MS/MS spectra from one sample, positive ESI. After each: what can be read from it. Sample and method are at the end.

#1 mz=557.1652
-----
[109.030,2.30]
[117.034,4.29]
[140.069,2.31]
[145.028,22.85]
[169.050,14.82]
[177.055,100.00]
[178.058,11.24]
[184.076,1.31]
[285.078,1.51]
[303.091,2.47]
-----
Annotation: Ion formula C28H29O12+; adduct and structure open. (p = 0.91). Retention 237 s.
Annotated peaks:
177.055 C10H9O3+
169.050 C8H9O4+
145.028 C9H5O2+
117.034 C8H5O+

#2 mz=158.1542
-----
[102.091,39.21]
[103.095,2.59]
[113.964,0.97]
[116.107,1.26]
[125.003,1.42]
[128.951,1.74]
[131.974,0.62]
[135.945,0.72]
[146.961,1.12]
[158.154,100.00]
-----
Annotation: C9H20NO+; most likely C9H19NO as [M+H]+. No structure assigned. (p = 0.97). Retention 241 s.
Annotated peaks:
158.154 C9H20NO+ precursor
102.091 C5H12NO+

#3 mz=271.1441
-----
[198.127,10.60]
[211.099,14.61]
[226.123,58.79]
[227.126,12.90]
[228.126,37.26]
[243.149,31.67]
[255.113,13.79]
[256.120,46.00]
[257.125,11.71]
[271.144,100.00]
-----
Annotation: C16H19N2O2+; most likely C16H18N2O2 as [M+H]+. No structure assigned. (p = 0.91). Retention 244 s.
Annotated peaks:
271.144 C16H19N2O2+ precursor
256.120 C15H16N2O2+•
255.113 C15H15N2O2+
243.149 C15H19N2O+
228.126 C14H16N2O+•
226.123 C15H16NO+
211.099 C14H13NO+•
198.127 C14H16N+

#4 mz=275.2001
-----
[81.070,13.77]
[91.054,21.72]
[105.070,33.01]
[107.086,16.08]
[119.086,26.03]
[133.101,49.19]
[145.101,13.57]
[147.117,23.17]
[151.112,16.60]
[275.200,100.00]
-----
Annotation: Ion formula C18H27O2+; adduct and structure open. (p = 1.00). Retention 245 s.
Annotated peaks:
275.200 C18H27O2+ precursor
151.112 C10H15O+
147.117 C11H15+
145.101 C11H13+
133.101 C10H13+
119.086 C9H11+
107.086 C8H11+
105.070 C8H9+
91.054 C7H7+
81.070 C6H9+

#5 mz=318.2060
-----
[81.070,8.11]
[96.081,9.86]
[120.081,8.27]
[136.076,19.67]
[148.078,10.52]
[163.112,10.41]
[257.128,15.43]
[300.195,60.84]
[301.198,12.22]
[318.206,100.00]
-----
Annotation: Ion formula C19H28NO3+; adduct and structure open. (p = 1.00). Retention 248 s.
Annotated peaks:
318.206 C19H28NO3+ precursor
300.195 C19H26NO2+
163.112 C11H15O+
136.076 C8H10NO+
120.081 C8H10N+
96.081 C6H10N+
81.070 C6H9+

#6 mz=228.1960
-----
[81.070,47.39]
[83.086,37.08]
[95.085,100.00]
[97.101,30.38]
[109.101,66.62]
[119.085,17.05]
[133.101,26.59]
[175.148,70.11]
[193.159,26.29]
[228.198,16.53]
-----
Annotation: Ion formula C13H26NO2+; adduct and structure open. Likely class: Fatty Acyls. (p = 1.00). Retention 249 s.
Annotated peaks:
228.198 C13H26NO2+ precursor
193.159 C13H21O+
175.148 C13H19+
133.101 C10H13+
119.085 C9H11+
109.101 C8H13+
97.101 C7H13+
95.085 C7H11+
83.086 C6H11+
81.070 C6H9+

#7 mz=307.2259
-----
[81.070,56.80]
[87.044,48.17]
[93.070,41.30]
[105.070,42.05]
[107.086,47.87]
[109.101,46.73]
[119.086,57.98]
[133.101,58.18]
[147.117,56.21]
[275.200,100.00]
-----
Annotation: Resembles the [M+H-2H2O]+ spectrum of FA 18:2;O3 (m/z 293.2111); the precursor differs by +CH2. That gives C19H31O3+. The scaffold is a hypothesis. Retention 250 s.
Annotated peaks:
275.200 C18H27O2+
147.117 C11H15+
133.101 C10H13+
119.086 C9H11+
109.101 C8H13+
107.086 C8H11+
105.070 C8H9+
93.070 C7H9+
81.070 C6H9+

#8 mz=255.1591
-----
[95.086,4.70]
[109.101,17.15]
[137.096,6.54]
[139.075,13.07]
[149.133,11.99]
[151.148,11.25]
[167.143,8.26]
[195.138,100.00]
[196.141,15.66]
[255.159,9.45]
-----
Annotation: C14H23O4+; most likely C14H22O4 as [M+H]+. No structure assigned. (p = 0.90). Retention 251 s.
Annotated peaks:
255.159 C14H23O4+ precursor
195.138 C12H19O2+
167.143 C11H19O+
151.148 C11H19+
149.133 C11H17+
139.075 C8H11O2+
137.096 C9H13O+
109.101 C8H13+
95.086 C7H11+

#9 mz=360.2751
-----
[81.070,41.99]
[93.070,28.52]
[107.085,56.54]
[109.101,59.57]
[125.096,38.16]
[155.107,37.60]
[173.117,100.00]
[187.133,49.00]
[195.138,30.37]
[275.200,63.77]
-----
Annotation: C19H38NO5+; most likely C19H34O5 as [M+NH4]+. No structure assigned. (p = 0.90). Retention 252 s.
Annotated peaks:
275.200 C18H27O2+
195.138 C12H19O2+
187.133 C10H19O3+
173.117 C9H17O3+
155.107 C9H15O2+
125.096 C8H13O+
109.101 C8H13+
107.085 C8H11+
93.070 C7H9+
81.070 C6H9+

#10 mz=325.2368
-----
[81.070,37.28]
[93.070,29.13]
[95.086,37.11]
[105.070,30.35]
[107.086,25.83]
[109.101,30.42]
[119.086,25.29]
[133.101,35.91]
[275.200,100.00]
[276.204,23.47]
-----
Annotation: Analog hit: FA 18:2;O3 | [M+H-H2O]+ | delta +14.0157 | +CH2. Ion formula C19H33O4+. Most simply one more CH2 (methylated form or homolog), position undetermined. Treat the relationship as a lead only. Retention 252 s.
Annotated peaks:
275.200 C18H27O2+
133.101 C10H13+
119.086 C9H11+
109.101 C8H13+
107.086 C8H11+
105.070 C8H9+
95.086 C7H11+
93.070 C7H9+
81.070 C6H9+

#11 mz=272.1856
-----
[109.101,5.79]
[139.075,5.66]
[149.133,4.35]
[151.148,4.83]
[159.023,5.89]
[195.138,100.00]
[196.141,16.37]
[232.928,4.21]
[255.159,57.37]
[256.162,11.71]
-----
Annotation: C14H26NO4+; most likely C14H22O4 as [M+NH4]+. No structure assigned. (p = 0.98). Retention 253 s.
Candidates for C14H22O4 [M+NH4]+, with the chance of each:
CCC1(C(C)C)OC(=O)C(=C(C)OC(C)=O)C1C 0.17
CC(C)(C)CC(C)(C)C1=CC(=O)OC1CC(=O)O 0.06
CCC1(CC)OC(=O)C(=C(C)OC(C)=O)C1(C)C 0.05
not listed 0.72
Annotated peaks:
255.159 C14H23O4+
195.138 C12H19O2+
151.148 C11H19+
149.133 C11H17+
139.075 C8H11O2+
109.101 C8H13+

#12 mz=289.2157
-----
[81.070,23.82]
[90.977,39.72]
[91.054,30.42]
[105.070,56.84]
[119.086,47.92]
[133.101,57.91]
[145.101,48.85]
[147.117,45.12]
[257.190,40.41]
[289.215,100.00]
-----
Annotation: Ion formula C19H29O2+; adduct and structure open. (p = 1.00). Retention 253 s.
Annotated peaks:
289.215 C19H29O2+ precursor
257.190 C18H25O+
147.117 C11H15+
145.101 C11H13+
133.101 C10H13+
119.086 C9H11+
105.070 C8H9+
91.054 C7H7+
81.070 C6H9+

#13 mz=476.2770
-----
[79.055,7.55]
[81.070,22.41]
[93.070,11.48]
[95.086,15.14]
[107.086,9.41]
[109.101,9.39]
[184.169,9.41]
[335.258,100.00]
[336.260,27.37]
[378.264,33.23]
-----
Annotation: Fragments are those of a lysophosphatidylethanolamine. Mass fits LPE 18:3, C23H42NO7P, as [M+H]+. Retention 254 s.
Annotated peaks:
378.264 C22H36NO4+
335.258 C21H35O3+
184.169 C11H22NO+
109.101 C8H13+
107.086 C8H11+
95.086 C7H11+
93.070 C7H9+
81.070 C6H9+
79.055 C6H7+

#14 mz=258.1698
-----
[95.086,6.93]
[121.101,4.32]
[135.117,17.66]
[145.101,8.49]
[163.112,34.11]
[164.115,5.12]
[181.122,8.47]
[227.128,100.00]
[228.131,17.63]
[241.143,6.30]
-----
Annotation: C13H24NO4+; most likely C13H20O4 as [M+NH4]+. No structure assigned. (p = 0.99). Retention 256 s.
Annotated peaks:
241.143 C13H21O4+
227.128 C12H19O4+
181.122 C11H17O2+
163.112 C11H15O+
145.101 C11H13+
135.117 C10H15+
121.101 C9H13+
95.086 C7H11+

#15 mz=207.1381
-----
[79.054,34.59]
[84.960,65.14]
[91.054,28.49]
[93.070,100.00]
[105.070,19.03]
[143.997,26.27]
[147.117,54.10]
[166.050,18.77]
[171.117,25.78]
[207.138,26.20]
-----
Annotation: Ion formula C13H19O2+; adduct and structure open. (p = 1.00). Retention 256 s.
Annotated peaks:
207.138 C13H19O2+ precursor
171.117 C13H15+
147.117 C11H15+
105.070 C8H9+
93.070 C7H9+
91.054 C7H7+
79.054 C6H7+

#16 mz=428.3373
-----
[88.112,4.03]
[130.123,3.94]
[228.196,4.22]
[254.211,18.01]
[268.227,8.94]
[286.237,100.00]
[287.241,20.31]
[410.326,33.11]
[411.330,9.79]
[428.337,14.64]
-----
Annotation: Tentative composition C24H46NO5+. (p = 0.51). Retention 257 s.
Annotated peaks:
428.337 C24H46NO5+ precursor
410.326 C24H44NO4+
286.237 C16H32NO3+
268.227 C16H30NO2+
254.211 C15H28NO2+
228.196 C13H26NO2+
88.112 C5H14N+

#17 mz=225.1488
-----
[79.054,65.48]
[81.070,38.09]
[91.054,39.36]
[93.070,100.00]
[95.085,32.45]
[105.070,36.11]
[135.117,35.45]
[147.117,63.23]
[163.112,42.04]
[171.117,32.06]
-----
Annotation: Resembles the [M+H-H2O]+ spectrum of Brassylic acid (O=C(O)CCCCCCCCCCCC(=O)O, m/z 227.1642); the precursor differs by -H2. That gives C13H21O3+. The formula is firmer than the structure. Retention 258 s.
Annotated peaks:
171.117 C13H15+
147.117 C11H15+
135.117 C10H15+
105.070 C8H9+
95.085 C7H11+
93.070 C7H9+
91.054 C7H7+
81.070 C6H9+
79.054 C6H7+

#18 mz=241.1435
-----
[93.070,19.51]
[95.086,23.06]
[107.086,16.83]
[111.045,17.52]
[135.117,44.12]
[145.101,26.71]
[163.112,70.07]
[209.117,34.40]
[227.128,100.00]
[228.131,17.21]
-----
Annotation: C13H21O4+; most likely C13H20O4 as [M+H]+. No structure assigned. (p = 0.97). Retention 260 s.
Annotated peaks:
227.128 C12H19O4+
209.117 C12H17O3+
163.112 C11H15O+
145.101 C11H13+
135.117 C10H15+
107.086 C8H11+
95.086 C7H11+
93.070 C7H9+

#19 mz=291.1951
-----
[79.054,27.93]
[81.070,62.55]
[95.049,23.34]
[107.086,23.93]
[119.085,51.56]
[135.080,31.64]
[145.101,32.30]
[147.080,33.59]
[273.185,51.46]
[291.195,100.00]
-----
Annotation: Ion formula C18H27O3+; adduct and structure open. (p = 1.00). Retention 265 s.
Annotated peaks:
291.195 C18H27O3+ precursor
273.185 C18H25O2+
147.080 C10H11O+
145.101 C11H13+
135.080 C9H11O+
119.085 C9H11+
107.086 C8H11+
95.049 C6H7O+
81.070 C6H9+
79.054 C6H7+

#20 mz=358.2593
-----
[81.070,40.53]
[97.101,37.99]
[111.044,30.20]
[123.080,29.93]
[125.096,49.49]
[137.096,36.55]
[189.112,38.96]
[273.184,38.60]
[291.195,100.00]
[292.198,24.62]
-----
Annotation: C19H36NO5+; most likely C19H32O5 as [M+NH4]+. No structure assigned. (p = 0.99). Retention 265 s.
Annotated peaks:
291.195 C18H27O3+
273.184 C18H25O2+
189.112 C9H17O4+
137.096 C9H13O+
125.096 C8H13O+
123.080 C8H11O+
111.044 C6H7O2+
97.101 C7H13+
81.070 C6H9+

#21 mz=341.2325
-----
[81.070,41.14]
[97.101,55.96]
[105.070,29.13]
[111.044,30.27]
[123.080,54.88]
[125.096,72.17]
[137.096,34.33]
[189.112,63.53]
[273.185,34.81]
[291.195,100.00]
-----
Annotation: Ion formula C19H33O5+; adduct and structure open. (p = 0.99). Retention 265 s.
Annotated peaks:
291.195 C18H27O3+
273.185 C18H25O2+
189.112 C9H17O4+
137.096 C9H13O+
125.096 C8H13O+
123.080 C8H11O+
111.044 C6H7O2+
105.070 C8H9+
97.101 C7H13+
81.070 C6H9+

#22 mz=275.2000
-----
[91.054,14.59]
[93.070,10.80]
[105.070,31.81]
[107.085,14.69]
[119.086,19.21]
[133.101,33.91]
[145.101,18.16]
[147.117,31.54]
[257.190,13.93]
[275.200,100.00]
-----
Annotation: Ion formula C18H27O2+; adduct and structure open. (p = 1.00). Retention 267 s.
Annotated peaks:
275.200 C18H27O2+ precursor
257.190 C18H25O+
147.117 C11H15+
145.101 C11H13+
133.101 C10H13+
119.086 C9H11+
107.085 C8H11+
105.070 C8H9+
93.070 C7H9+
91.054 C7H7+

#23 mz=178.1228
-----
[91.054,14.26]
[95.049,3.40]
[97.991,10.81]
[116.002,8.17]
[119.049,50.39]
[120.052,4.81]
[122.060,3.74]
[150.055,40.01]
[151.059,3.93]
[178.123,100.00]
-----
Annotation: Ion formula C11H16NO+; adduct and structure open. (p = 0.96). Retention 268 s.
Annotated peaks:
178.123 C11H16NO+ precursor
122.060 C7H8NO+
119.049 C8H7O+
95.049 C6H7O+
91.054 C7H7+

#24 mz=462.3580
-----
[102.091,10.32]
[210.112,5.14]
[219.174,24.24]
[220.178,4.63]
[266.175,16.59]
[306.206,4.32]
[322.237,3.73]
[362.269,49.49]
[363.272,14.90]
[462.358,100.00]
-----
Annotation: C28H48NO4+; most likely C28H47NO4 as [M+H]+. No structure assigned. (p = 0.99). Retention 269 s.
Candidates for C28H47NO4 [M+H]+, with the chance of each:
CC(C)(C)c1cc(CCC(=O)OCCN2C(C)(C)CC(O)CC2(C)C)cc(C(C)(C)C)c1O (in silico) 0.18
CC(C)(C)c1cc(CCC(=O)OC2CC(C)(C)N(CCO)C(C)(C)C2)cc(C(C)(C)C)c1O 0.06
CCCCc1cc(CCC(=O)OCCN2C(C)(C)CC(O)CC2(C)C)cc(CCCC)c1O 0.05
not listed 0.71
Annotated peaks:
462.358 C28H48NO4+ precursor
362.269 C22H36NO3+
322.237 C19H32NO3+
306.206 C18H28NO3+
266.175 C15H24NO3+
219.174 C15H23O+
210.112 C11H16NO3+
102.091 C5H12NO+

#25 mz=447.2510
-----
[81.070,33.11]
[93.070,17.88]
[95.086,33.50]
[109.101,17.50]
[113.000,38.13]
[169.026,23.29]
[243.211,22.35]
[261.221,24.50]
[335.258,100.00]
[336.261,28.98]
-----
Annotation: C22H40O7P+; most likely C22H39O7P as [M+H]+. No structure assigned. Likely class: Glycerophospholipids. (p = 0.98). Retention 270 s.
Candidates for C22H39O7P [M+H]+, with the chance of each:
CCC=CCC=CCC=CCCCCCCCC(=O)OCC(O)COP(=O)(O)OC (in silico) 0.11
CCC=CCC=CCC=CCCCCCCCC(=O)OC(CO)COP(=O)(O)OC (in silico) 0.04
not listed 0.85
Annotated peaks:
335.258 C21H35O3+
261.221 C18H29O+
243.211 C18H27+
169.026 C4H10O5P+
113.000 CH6O4P+
109.101 C8H13+
95.086 C7H11+
93.070 C7H9+
81.070 C6H9+

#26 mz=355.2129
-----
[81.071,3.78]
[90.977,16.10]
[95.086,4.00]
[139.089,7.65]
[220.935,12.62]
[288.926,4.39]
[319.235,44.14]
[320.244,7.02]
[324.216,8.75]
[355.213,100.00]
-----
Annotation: Unassigned. Retention 271 s.

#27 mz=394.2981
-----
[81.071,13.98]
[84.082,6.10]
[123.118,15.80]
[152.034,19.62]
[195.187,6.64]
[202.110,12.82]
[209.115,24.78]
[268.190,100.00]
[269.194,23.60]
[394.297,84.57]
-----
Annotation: No annotation. Retention 273 s.

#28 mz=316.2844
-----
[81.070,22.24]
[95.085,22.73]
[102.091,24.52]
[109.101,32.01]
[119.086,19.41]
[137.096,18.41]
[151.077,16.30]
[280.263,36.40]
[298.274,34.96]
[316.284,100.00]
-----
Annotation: Ion formula C18H38NO3+; adduct and structure open. (p = 0.98). Retention 281 s.
Annotated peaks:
316.284 C18H38NO3+ precursor
298.274 C18H36NO2+
280.263 C18H34NO+
137.096 C9H13O+
119.086 C9H11+
109.101 C8H13+
95.085 C7H11+
81.070 C6H9+

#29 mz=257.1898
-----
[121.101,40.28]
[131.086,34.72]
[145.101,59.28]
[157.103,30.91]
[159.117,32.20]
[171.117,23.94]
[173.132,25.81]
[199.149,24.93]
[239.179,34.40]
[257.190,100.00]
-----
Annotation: Ion formula C18H25O+; adduct and structure open. (p = 1.00). Retention 283 s.
Annotated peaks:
257.190 C18H25O+ precursor
239.179 C18H23+
199.149 C15H19+
173.132 C13H17+
171.117 C13H15+
159.117 C12H15+
145.101 C11H13+
131.086 C10H11+
121.101 C9H13+

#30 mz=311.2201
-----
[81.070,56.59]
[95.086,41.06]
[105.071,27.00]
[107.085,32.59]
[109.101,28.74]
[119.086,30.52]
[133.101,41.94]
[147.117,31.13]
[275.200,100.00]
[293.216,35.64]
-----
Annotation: Ion formula C18H31O4+; adduct and structure open. Likely class: Fatty Acyls. (p = 1.00). Retention 283 s.
Annotated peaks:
275.200 C18H27O2+
147.117 C11H15+
133.101 C10H13+
119.086 C9H11+
109.101 C8H13+
107.085 C8H11+
95.086 C7H11+
81.070 C6H9+

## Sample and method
Organism or sample type: Zea mays with Bacillus subtilis
Mass spectrometer: Q-Exactive
Preparation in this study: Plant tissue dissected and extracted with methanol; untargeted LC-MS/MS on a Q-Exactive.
Treatment: Bacillus subtilis inoculation
Material: corn plant tissue
Extract: methanol
Dataset: Corn-Bacillus Interaction V
